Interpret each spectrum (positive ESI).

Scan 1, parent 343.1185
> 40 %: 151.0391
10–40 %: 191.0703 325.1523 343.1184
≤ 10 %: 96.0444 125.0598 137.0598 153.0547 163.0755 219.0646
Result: Composition C19H19O6+; not identified further. RT = 170 s.
Assigned peaks: 343.1184: C19H19O6+ precursor; 219.0646: C12H11O4+; 191.0703: C11H11O3+; 163.0755: C10H11O2+; 153.0547: C8H9O3+; 151.0391: C8H7O3+; 137.0598: C8H9O2+

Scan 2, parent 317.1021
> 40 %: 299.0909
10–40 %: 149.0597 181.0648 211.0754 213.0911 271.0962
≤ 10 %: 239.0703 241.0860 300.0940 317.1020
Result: C17H17O6+; most likely C17H16O6 as [M+H]+. No structure assigned. RT = 174 s.
Assigned peaks: 317.1020: C17H17O6+ precursor; 299.0909: C17H15O5+ (H2O lost); 271.0962: C16H15O4+ (CH2O2 lost); 241.0860: C15H13O3+ (C2H4O3 lost); 239.0703: C15H11O3+ (C2H6O3 lost); 213.0911: C14H13O2+; 211.0754: C14H11O2+; 181.0648: C13H9O+; 149.0597: C9H9O2+

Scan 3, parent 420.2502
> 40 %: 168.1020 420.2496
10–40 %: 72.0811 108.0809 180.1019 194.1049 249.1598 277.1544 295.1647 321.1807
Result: Composition C22H34N3O5+; not identified further. RT = 171 s.
Assigned peaks: 420.2496: C22H34N3O5+ precursor; 321.1807: C17H25N2O4+ (C5H9NO lost); 295.1647: C15H23N2O4+; 277.1544: C15H21N2O3+; 249.1598: C14H21N2O2+; 194.1049: C10H14N2O2+•; 180.1019: C10H14NO2+; 168.1020: C9H14NO2+; 108.0809: C7H10N+; 72.0811: C4H10N+

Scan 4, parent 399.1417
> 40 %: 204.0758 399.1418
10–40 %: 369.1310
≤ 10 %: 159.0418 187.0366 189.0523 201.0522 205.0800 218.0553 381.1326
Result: C20H24NaO7+; most likely C20H24O7 as [M+Na]+. No structure assigned. RT = 174 s.
Candidates for C20H24O7 [M+Na]+, with the chance of each: COc1cc(C(=O)C(CO)Oc2ccc(CCCO)cc2OC)ccc1O (in silico) 21%; not listed 79%
Assigned peaks: 399.1418: C20H24NaO7+ precursor; 369.1310: C19H22NaO6+ (CH2O lost); 204.0758: C10H13NaO3+•; 201.0522: C10H10NaO3+; 189.0523: C9H10NaO3+; 187.0366: C9H8NaO3+; 159.0418: C8H8NaO2+

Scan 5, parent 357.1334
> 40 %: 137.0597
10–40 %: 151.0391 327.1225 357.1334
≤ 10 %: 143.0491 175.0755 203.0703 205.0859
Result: Composition C20H21O6+; not identified further. RT = 172 s.
Candidates, with the chance of each: Pluviatilol, COc1cc(C2OCC3C(c4ccc5c(c4)OCO5)OCC23)ccc1O as [M+H]+ 30%; 6-hydroxypinoresinol, COc1cc(C2OCC3C2COC3(O)c2ccc(O)c(OC)c2)ccc1O as [M+H-H2O]+ 22%; 4alpha-hydroxypinoresinol, COc1cc(C2OC(O)C3C(c4ccc(O)c(OC)c4)OCC23)ccc1O as [M+H-H2O]+ 8%; COc1cc(C2OCC3(OC3c3ccc(O)c(OC)c3)C2CO)ccc1O as [M+H-H2O]+ 5%; not listed 35%
Assigned peaks: 357.1334: C20H21O6+ precursor; 327.1225: C19H19O5+ (CH2O lost); 205.0859: C12H13O3+; 203.0703: C12H11O3+; 151.0391: C8H7O3+; 143.0491: C10H7O+; 137.0597: C8H9O2+

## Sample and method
Source: Homo sapiens
Mass spectrometer: Q Exactive
This injection: material: feces; clinical group: healthy; method: C18 positive ESI, Q Exactive; extract: ethanol-water (9:1)
Data set: Amerindians UrbanizationGradient
